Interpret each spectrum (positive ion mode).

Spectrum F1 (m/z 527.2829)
top [>60%]: [70.065 [C4H8N+], 226.119 [C10H16N3O3+]]
high [25-60%]: [115.087 [C5H11N2O+], 341.182 [C15H25N4O5+]]
mid [5-25%]: [86.097 [C5H12N+], 159.113 [C7H15N2O2+], 198.124 [C9H16N3O2+], 227.122, 342.186]
low [<5%]: [71.069, 116.071, 227.104, 324.155]
Call: Ion C23H39N6O8+, likely [M+H]+ of C23H38N6O8; structure open. Elutes at 1.3 min.
Candidates for C23H38N6O8 [M+H]+, with the chance of each: CC(C)C(NC(=O)C(N)CO)C(=O)N1CCCC1C(=O)NC(CCC(N)=O)C(=O)N1CCCC1C(=O)O (in silico), p=16% | something else, p=84%

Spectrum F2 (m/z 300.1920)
top [>60%]: [116.071 [C5H10NO2+]]
high [25-60%]: [86.097 [C5H12N+], 157.134 [C8H17N2O+]]
mid [5-25%]: [70.065 [C4H8N+], 117.074, 185.129 [C9H17N2O2+]]
low [<5%]: [104.053]
Call: Ion C14H26N3O4+, likely [M+H]+ of C14H25N3O4; structure open. Class: Carboxylic acids and derivatives. Elutes at 1.2 min.
Candidates for C14H25N3O4 [M+H]+, with the chance of each: Ala-Ile-Pro, CCC(C)C(NC(=O)C(C)N)C(=O)N1CCCC1C(=O)O, p=11% | Ala-Leu-Pro, CC(C)CC(NC(=O)C(C)N)C(=O)N1CCCC1C(=O)O, p=9% | something else, p=80%

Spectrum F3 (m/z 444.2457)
top [>60%]: [72.081 [C4H10N+], 101.071 [C4H9N2O+]]
high [25-60%]: [84.045 [C4H6NO+], 183.113 [C9H15N2O2+], 226.119 [C10H16N3O3+], 227.103 [C10H15N2O4+], 311.172 [C14H23N4O4+]]
mid [5-25%]: [70.065 [C4H8N+], 74.060 [C3H8NO+], 116.071 [C5H10NO2+], 119.082 [C4H11N2O2+], 227.122, 230.114 [C9H16N3O4+], 244.129 [C10H18N3O4+]]
Call: Ion C19H34N5O7+, likely [M+H]+ of C19H33N5O7; structure open. Class: Carboxylic acids and derivatives. Elutes at 0.9 min.
Candidates for C19H33N5O7 [M+H]+, with the chance of each: CC(C)C(N)C(=O)NC(C(=O)NC(CCC(N)=O)C(=O)N1CCCC1C(=O)O)C(C)O (in silico), p=12% | something else, p=88%

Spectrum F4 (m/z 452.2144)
top [>60%]: [70.065 [C4H8N+], 101.071 [C4H9N2O+], 226.119 [C10H16N3O3+], 227.103 [C10H15N2O4+], 337.151 [C15H21N4O5+]]
high [25-60%]: [84.045 [C4H6NO+], 116.071 [C5H10NO2+], 181.097 [C9H13N2O2+], 191.082 [C10H11N2O2+], 209.092 [C10H13N2O3+]]
mid [5-25%]: [207.100 [C10H13N3O2+•], 208.109 [C10H14N3O2+], 244.129 [C10H18N3O4+], 338.155]
Call: Ion C20H30N5O7+, likely [M+H]+ of C20H29N5O7; structure open. Class: Polypeptides. Elutes at 1.2 min.
Candidates, with the chance of each: NC(=O)CCC(NC(=O)C1CCCN1C(=O)C1CCC(=O)N1)C(=O)N1CCCC1C(=O)O as [M+H]+ (in silico), p=14% | NC(=O)CCC(NC(=O)C1CCCN1C(=O)C(N)CCC(=O)O)C(=O)N1CCCC1C(=O)O as [M+H-H2O]+ (in silico), p=3% | something else, p=83%

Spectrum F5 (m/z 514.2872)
top [>60%]: [70.065 [C4H8N+], 74.060 [C3H8NO+], 268.129 [C12H18N3O4+]]
high [25-60%]: [86.097 [C5H12N+], 116.071 [C5H10NO2+], 157.097 [C7H13N2O2+], 185.092 [C8H13N2O3+], 286.140 [C12H20N3O5+], 381.214 [C18H29N4O5+]]
mid [5-25%]: [169.134 [C9H17N2O+], 181.097 [C9H13N2O2+], 187.144 [C9H19N2O2+], 250.119 [C12H16N3O3+], 269.133]
Call: Ion C23H40N5O8+, likely [M+H]+ of C23H39N5O8; structure open. Class: Polypeptides. Elutes at 1.3 min.

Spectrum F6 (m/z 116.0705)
top [>60%]: [70.065 [C4H8N+]]
high [25-60%]: [116.071 [C5H10NO2+ (precursor)]]
mid [5-25%]: [60.045 [C2H6NO+], 69.034 [C4H5O+], 71.049 [C4H7O+], 73.040, 100.051, 100.112]
low [<5%]: [71.069, 72.081]
Call: The ion is C5H10NO2+. Class: Carboxylic acids and derivatives. May be an in-source fragment. May be an in-source fragment of F5. Elutes at 1.3 min.

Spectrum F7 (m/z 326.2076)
top [>60%]: [70.065 [C4H8N+], 183.149 [C10H19N2O+]]
high [25-60%]: [116.071 [C5H10NO2+], 211.144 [C11H19N2O2+]]
mid [5-25%]: [86.097 [C5H12N+], 184.153]
low [<5%]: [71.069, 212.148]
Call: Ion C16H28N3O4+, likely [M+H]+ of C16H27N3O4; structure open. Class: Carboxylic acids and derivatives. Elutes at 1.3 min.
Candidates for C16H27N3O4 [M+H]+, with the chance of each: Pro-Leu-Pro, CC(C)CC(NC(=O)C1CCCN1)C(=O)N1CCCC1C(=O)O, p=21% | Pro-Ile-Pro, CCC(C)C(NC(=O)C1CCCN1)C(=O)N1CCCC1C(=O)O, p=18% | something else, p=61%

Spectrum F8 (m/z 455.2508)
top [>60%]: [86.097 [C5H12N+], 116.071 [C5H10NO2+]]
high [25-60%]: [70.065 [C4H8N+]]
mid [5-25%]: [181.097 [C9H13N2O2+], 199.108 [C9H15N2O3+], 209.092 [C10H13N2O3+], 229.155 [C11H21N2O3+], 294.181 [C15H24N3O3+]]
low [<5%]: [72.081, 84.045, 87.100, 117.074, 227.103 [C10H15N2O4+]]
Call: Ion C21H35N4O7+, likely [M+H]+ of C21H34N4O7; structure open. Class: Polypeptides. Elutes at 1.4 min.
Candidates for C21H34N4O7 [M+H]+, with the chance of each: CCC(C)C(NC(=O)C1CCCN1C(=O)C(N)CCC(=O)O)C(=O)N1CCCC1C(=O)O (in silico), p=15% | something else, p=85%

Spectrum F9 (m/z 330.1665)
top [>60%]: [116.071 [C5H10NO2+], 187.144 [C9H19N2O2+]]
high [25-60%]: [106.050 [C3H8NO3+], 197.129 [C10H17N2O2+]]
mid [5-25%]: [60.045 [C2H6NO+], 70.066 [C4H8N+], 74.060 [C3H8NO+], 84.045 [C4H6NO+], 86.097 [C5H12N+], 101.071 [C4H9N2O+], 117.074, 129.066 [C5H9N2O2+], 188.148, 215.139 [C10H19N2O3+]]
Call: Best ion formula, uncertain: C14H24N3O6+. Elutes at 1.0 min.

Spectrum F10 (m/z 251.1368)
top [>60%]: [251.137 [C11H20N2NaO3+ (precursor)]]
high [25-60%]: [138.053 [C5H9NNaO2+], 154.084 [C6H13NNaO2+]]
low [<5%]: [81.034 [C5H5O+], 139.056, 140.068, 155.087, 166.086, 206.081, 215.082, 233.092]
Call: Ion C11H20N2NaO3+, likely [M+Na]+ of C11H20N2O3; structure open. Class: Carboxylic acids and derivatives. Elutes at 0.9 min.
Candidates for C11H20N2O3 [M+Na]+, with the chance of each: H-Ile-Pro-OH, CCC(C)C(N)C(=O)N1CCCC1C(=O)O, p=12% | Leucylproline, CC(C)CC(N)C(=O)N1CCCC1C(=O)O, p=11% | something else, p=77%

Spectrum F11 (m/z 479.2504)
top [>60%]: [70.065 [C4H8N+]]
high [25-60%]: [72.081 [C4H10N+], 136.076 [C8H10NO+], 169.134 [C9H17N2O+], 197.129 [C10H17N2O2+], 233.129 [C13H17N2O2+], 251.150 [C12H19N4O2+], 261.124 [C14H17N2O3+]]
mid [5-25%]: [110.071 [C5H8N3+], 219.134 [C9H19N2O4+], 223.155 [C11H19N4O+], 316.187 [C14H26N3O5+], 360.192 [C19H26N3O4+], 479.250 [C23H35N4O7+ (precursor)]]
Call: Ion C23H35N4O7+, likely [M+H]+ of C23H34N4O7; structure open. Class: Polypeptides. Elutes at 1.3 min.
Candidates for C23H34N4O7 [M+H]+, with the chance of each: CC(C)C(NC(=O)C1CCCN1C(=O)C(N)Cc1ccc(O)cc1)C(=O)NC(C(=O)O)C(C)O (in silico), p=16% | something else, p=84%

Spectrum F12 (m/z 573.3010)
top [>60%]: [573.301 [C26H42N6NaO7+ (precursor)]]
high [25-60%]: [430.243 [C20H33N5NaO4+]]
mid [5-25%]: [70.065 [C4H8N+], 86.097 [C5H12N+], 138.053 [C5H9NNaO2+], 226.119 [C10H16N3O3+], 251.137 [C11H20N2NaO3+], 266.111 [C10H17N3NaO4+], 341.182 [C15H25N4O5+], 347.206, 348.190 [C16H27N3NaO4+], 431.248, 476.248 [C21H35N5NaO6+], 477.252]
Call: Ion C26H42N6NaO7+, likely [M+Na]+ of C26H42N6O7; structure open. Class: Polypeptides. Elutes at 1.3 min.
Candidates for C26H42N6O7 [M+Na]+, with the chance of each: CCC(C)C(NC(=O)C1CCCN1C(=O)C(CCC(N)=O)NC(=O)C1CCCN1)C(=O)N1CCCC1C(=O)O, p=7% | CCC(C)C(N)C(=O)N1CCCC1C(=O)N1CCCC1C(=O)NC(CCC(N)=O)C(=O)N1CCCC1C(=O)O (in silico), p=5% | CC(C)CC(N)C(=O)N1CCCC1C(=O)N1CCCC1C(=O)NC(CCC(N)=O)C(=O)N1CCCC1C(=O)O (in silico), p=4% | something else, p=84%

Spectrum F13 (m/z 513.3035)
top [>60%]: [70.066 [C4H8N+], 169.134 [C9H17N2O+]]
high [25-60%]: [72.081 [C4H10N+], 197.129 [C10H17N2O2+], 200.103 [C8H14N3O3+], 201.087 [C8H13N2O4+]]
mid [5-25%]: [84.045 [C4H6NO+], 90.055 [C3H8NO2+], 101.071 [C4H9N2O+], 170.137, 218.114 [C8H16N3O4+], 228.134 [C10H18N3O3+], 325.187 [C15H25N4O4+], 513.303 [C23H41N6O7+ (precursor)]]
Call: Ion C23H41N6O7+, likely [M+H]+ of C23H40N6O7; structure open. Class: Polypeptides. Elutes at 1.1 min.
Candidates for C23H40N6O7 [M+H]+, with the chance of each: CC(NC(=O)C(CCC(N)=O)NC(=O)C(NC(=O)C1CCCN1C(=O)C(N)C(C)C)C(C)C)C(=O)O (in silico), p=18% | something else, p=82%

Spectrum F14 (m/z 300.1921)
top [>60%]: [116.071 [C5H10NO2+]]
high [25-60%]: [86.097 [C5H12N+]]
mid [5-25%]: [70.066 [C4H8N+], 157.134 [C8H17N2O+], 159.113 [C7H15N2O2+], 185.129 [C9H17N2O2+], 187.108 [C8H15N2O3+]]
low [<5%]: [117.074]
Call: Ion C14H26N3O4+, likely [M+H]+ of C14H25N3O4; structure open. Class: Carboxylic acids and derivatives. Elutes at 0.9 min.
Candidates for C14H25N3O4 [M+H]+, with the chance of each: Ala-Ile-Pro, CCC(C)C(NC(=O)C(C)N)C(=O)N1CCCC1C(=O)O, p=11% | Ala-Leu-Pro, CC(C)CC(NC(=O)C(C)N)C(=O)N1CCCC1C(=O)O, p=9% | something else, p=80%

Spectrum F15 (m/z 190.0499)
top [>60%]: [162.055 [C9H8NO2+], 190.050 [C10H8NO3+ (precursor)]]
mid [5-25%]: [163.059]
low [<5%]: [81.034]
Call: Ion C10H8NO3+, likely [M+H]+ of C10H7NO3; structure open. Elutes at 1.2 min.
Candidates for C10H7NO3 [M+H]+, with the chance of each: Kynurenic acid, O=C(O)c1cc(=O)c2ccccc2[nH]1, p=37% | something else, p=63%

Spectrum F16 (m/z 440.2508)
top [>60%]: [70.065 [C4H8N+], 226.119 [C10H16N3O3+]]
high [25-60%]: [101.071 [C4H9N2O+]]
mid [5-25%]: [72.081 [C4H10N+], 84.045 [C4H6NO+], 115.087 [C5H11N2O+], 116.071 [C5H10NO2+], 169.134 [C9H17N2O+], 197.129 [C10H17N2O2+], 198.124 [C9H16N3O2+], 227.103 [C10H15N2O4+], 227.122, 341.182 [C15H25N4O5+], 440.251 [C20H34N5O6+ (precursor)]]
Call: Ion C20H34N5O6+, likely [M+H]+ of C20H33N5O6; structure open. Elutes at 1.0 min.
Candidates for C20H33N5O6 [M+H]+, with the chance of each: CC(C)C(N)C(=O)N1CCCC1C(=O)NC(CCC(N)=O)C(=O)N1CCCC1C(=O)O (in silico), p=20% | something else, p=80%

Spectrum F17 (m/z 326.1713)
top [>60%]: [116.071 [C5H10NO2+]]
high [25-60%]: [70.065 [C4H8N+]]
mid [5-25%]: [72.081 [C4H10N+], 183.113 [C9H15N2O2+], 183.149 [C10H19N2O+], 211.144 [C11H19N2O2+]]
low [<5%]: [86.097, 117.074, 169.134 [C9H17N2O+]]
Call: The ion is C15H24N3O5+. Class: Carboxylic acids and derivatives. Elutes at 1.4 min.
Candidates, with the chance of each: Glu-Val-Pro, CC(C)C(NC(=O)C(N)CCC(=O)O)C(=O)N1CCCC1C(=O)O as [M+H-H2O]+, p=10% | CC(C)C(NC(=O)C1CCC(=O)N1)C(=O)N1CCCC1C(=O)O as [M+H]+ (in silico), p=7% | something else, p=83%

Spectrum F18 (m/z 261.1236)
top [>60%]: [70.065 [C4H8N+ pyrrolinium (proline/pyrrolidine immonium)], 136.076 [C8H10NO+ tyrosine immonium], 261.124 [C14H17N2O3+ (precursor)]]
high [25-60%]: [107.049 [C7H7O+ hydroxybenzyl]]
mid [5-25%]: [98.060 [C5H8NO+], 137.079, 147.044 [C9H7O2+], 154.074, 155.082 [C7H11N2O2+], 233.129 [C13H17N2O2+]]
low [<5%]: [71.069, 113.071 [C5H9N2O+], 188.107 [C12H14NO+]]
Call: Putatively cyclo(tyrosyl-prolyl) (C14H16N2O3, [M+H]+): O=C1C(Cc2ccc(O)cc2)N=C(O)C2CCCN12. (Organic acids and derivatives / Carboxylic acids and derivatives). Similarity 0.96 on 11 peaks. Elutes at 1.2 min.

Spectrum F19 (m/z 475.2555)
top [>60%]: [70.065 [C4H8N+], 136.076 [C8H10NO+]]
high [25-60%]: [116.071 [C5H10NO2+], 169.134 [C9H17N2O+], 197.128 [C10H17N2O2+], 233.129 [C13H17N2O2+]]
mid [5-25%]: [72.081 [C4H10N+], 98.060 [C5H8NO+], 234.132, 261.124 [C14H17N2O3+], 279.134 [C14H19N2O4+], 360.192 [C19H26N3O4+], 376.187 [C19H26N3O5+], 475.255 [C24H35N4O6+ (precursor)]]
Call: Ion C24H35N4O6+, likely [M+H]+ of C24H34N4O6; structure open. Class: Polypeptides. Elutes at 1.3 min.
Candidates for C24H34N4O6 [M+H]+, with the chance of each: CC(C)C(N)C(=O)N1CCCC1C(=O)NC(Cc1ccc(O)cc1)C(=O)N1CCCC1C(=O)O (in silico), p=22% | something else, p=78%

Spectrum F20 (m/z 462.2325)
top [>60%]: [462.233 [C20H33N5NaO6+ (precursor)]]
high [25-60%]: [319.174 [C14H24N4NaO3+], 365.180 [C15H26N4NaO5+]]
mid [5-25%]: [73.047, 76.992, 86.097 [C5H12N+], 151.048 [C5H8N2NaO2+], 152.032 [C5H7NNaO3+], 169.059 [C5H10N2NaO3+], 266.112 [C10H17N3NaO4+], 320.160, 346.928, 347.169 [C15H24N4NaO4+], 366.183]
Call: Ion C20H33N5NaO6+, likely [M+Na]+ of C20H33N5O6; structure open. Another ion of the same compound would help confirm this. Elutes at 1.0 min.

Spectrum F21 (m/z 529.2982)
top [>60%]: [70.065 [C4H8N+], 86.097 [C5H12N+]]
high [25-60%]: [266.150 [C13H20N3O3+], 308.161 [C15H22N3O4+], 325.187 [C15H25N4O4+]]
mid [5-25%]: [125.071 [C6H9N2O+], 183.149 [C10H19N2O+], 184.108 [C8H14N3O2+], 195.076 [C9H11N2O3+], 201.123 [C9H17N2O3+], 205.118 [C8H17N2O4+], 212.103 [C9H14N3O3+], 220.145 [C12H18N3O+], 307.177 [C15H23N4O3+]]
Call: Ion C23H41N6O8+, likely [M+H]+ of C23H40N6O8; structure open. Class: Polypeptides. Elutes at 1.4 min.
Candidates for C23H40N6O8 [M+H]+, with the chance of each: CCC(C)C(NC(=O)C1CCCN1C(=O)C(N)CC(N)=O)C(=O)NC(CO)C(=O)NC(C(=O)O)C(C)C (in silico), p=10% | something else, p=90%

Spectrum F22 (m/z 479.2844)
top [>60%]: [251.137 [C11H20N2NaO3+]]
mid [5-25%]: [70.065 [C4H8N+], 138.053 [C5H9NNaO2+], 154.084 [C6H13NNaO2+], 252.141]
Call: The ion is C22H40N4NaO6+. Class: Carboxylic acids and derivatives. Elutes at 0.8 min.

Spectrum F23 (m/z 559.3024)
top [>60%]: [197.103 [C8H13N4O2+]]
high [25-60%]: [116.071 [C5H10NO2+], 214.130 [C8H16N5O2+], 296.172 [C13H22N5O3+]]
mid [5-25%]: [70.066 [C4H8N+], 72.081 [C4H10N+], 115.087 [C5H11N2O+], 140.082 [C6H10N3O+], 155.082 [C7H11N2O2+], 172.108 [C7H14N3O2+], 247.111, 268.177 [C12H22N5O2+], 462.250 [C18H36N7O5S+], 559.303 [C23H43N8O6S+ (precursor)]]
Call: Ion C23H43N8O6S+, likely [M+H]+ of C23H42N8O6S; structure open. Class: Carboxylic acids and derivatives. Elutes at 1.1 min.

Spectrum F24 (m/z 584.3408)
top [>60%]: [70.065 [C4H8N+], 169.134 [C9H17N2O+], 200.103 [C8H14N3O3+], 201.087 [C8H13N2O4+]]
high [25-60%]: [101.071 [C4H9N2O+], 197.129 [C10H17N2O2+], 218.114 [C8H16N3O4+], 325.187 [C15H25N4O4+], 414.235 [C18H32N5O6+]]
mid [5-25%]: [72.081 [C4H10N+], 84.045 [C4H6NO+], 90.055 [C3H8NO2+], 143.118 [C7H15N2O+], 228.135 [C10H18N3O3+]]
Call: Ion C26H46N7O8+, likely [M+H]+ of C26H45N7O8; structure open. Elutes at 1.3 min.

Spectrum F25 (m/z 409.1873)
top [>60%]: [188.071 [C11H10NO2+]]
mid [5-25%]: [146.060 [C9H8NO+], 189.074, 205.097 [C11H13N2O2+]]
Call: The ion is C22H25N4O4+. Class: Indoles and derivatives. Elutes at 0.9 min.
Candidates for C11H12N2O2 [2M+H]+, with the chance of each: Tryptophan, NC(Cc1c[nH]c2ccccc12)C(=O)O, p=30% | something else, p=70%

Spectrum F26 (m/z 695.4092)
top [>60%]: [70.065 [C4H8N+]]
high [25-60%]: [86.097 [C5H12N+], 226.119 [C10H16N3O3+]]
mid [5-25%]: [84.045 [C4H6NO+], 101.071 [C4H9N2O+], 115.087 [C5H11N2O+], 183.149 [C10H19N2O+], 198.124 [C9H16N3O2+], 211.144 [C11H19N2O2+], 227.122, 257.124 [C10H17N4O4+], 258.109 [C10H16N3O5+], 355.161 [C15H23N4O6+], 372.188 [C15H26N5O6+]]
Call: Ion C32H55N8O9+, likely [M+H]+ of C32H54N8O9; structure open. Class: Polypeptides. Elutes at 1.4 min.

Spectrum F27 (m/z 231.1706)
top [>60%]: [72.081 [C4H10N+], 116.071 [C5H10NO2+]]
high [25-60%]: [86.097 [C5H12N+], 87.100, 117.074]
mid [5-25%]: [70.065 [C4H8N+], 71.069, 118.075, 132.102 [C6H14NO2+]]
low [<5%]: [55.055 [C4H7+], 73.084, 231.171 [C11H23N2O3+ (precursor)]]
Call: Ion C11H23N2O3+, likely [M+H]+ of C11H22N2O3; structure open. Class: Carboxylic acids and derivatives. Elutes at 0.9 min.

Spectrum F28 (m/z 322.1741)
top [>60%]: [225.121 [C9H18N2NaO3+], 322.174 [C14H25N3NaO4+ (precursor)]]
high [25-60%]: [138.053 [C5H9NNaO2+]]
mid [5-25%]: [112.037 [C3H7NNaO2+], 226.124]
low [<5%]: [154.084, 164.068 [C7H11NNaO2+]]
Call: Ion C14H25N3NaO4+, likely [M+Na]+ of C14H25N3O4; structure open. Elutes at 1.2 min.
Candidates for C14H25N3O4 [M+Na]+, with the chance of each: Ala-Leu-Pro, CC(C)CC(NC(=O)C(C)N)C(=O)N1CCCC1C(=O)O, p=7% | Ala-Ile-Pro, CCC(C)C(NC(=O)C(C)N)C(=O)N1CCCC1C(=O)O, p=5% | something else, p=88%

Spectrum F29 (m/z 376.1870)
top [>60%]: [70.066 [C4H8N+], 233.129 [C13H17N2O2+]]
high [25-60%]: [261.124 [C14H17N2O3+]]
mid [5-25%]: [116.071 [C5H10NO2+], 136.076 [C8H10NO+], 234.132]
low [<5%]: [71.069, 262.127, 279.133 [C14H19N2O4+]]
Call: Ion C19H26N3O5+, likely [M+H]+ of C19H25N3O5; structure open. Elutes at 0.9 min.
Candidates for C19H25N3O5 [M+H]+, with the chance of each: Pro-Tyr-Pro, O=C(NC(Cc1ccc(O)cc1)C(=O)N1CCCC1C(=O)O)C1CCCN1, p=46% | Tyr-Pro-Pro, NC(Cc1ccc(O)cc1)C(=O)N1CCCC1C(=O)N1CCCC1C(=O)O, p=6% | something else, p=48%

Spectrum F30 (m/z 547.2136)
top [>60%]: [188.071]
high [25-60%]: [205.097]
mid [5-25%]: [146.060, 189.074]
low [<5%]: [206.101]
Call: Not annotated. Elutes at 0.8 min.

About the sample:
Source: Homo sapiens
Instrument: Q Exactive
This injection: material: human milk
Tags: Human milk, Breastmilk
Accession: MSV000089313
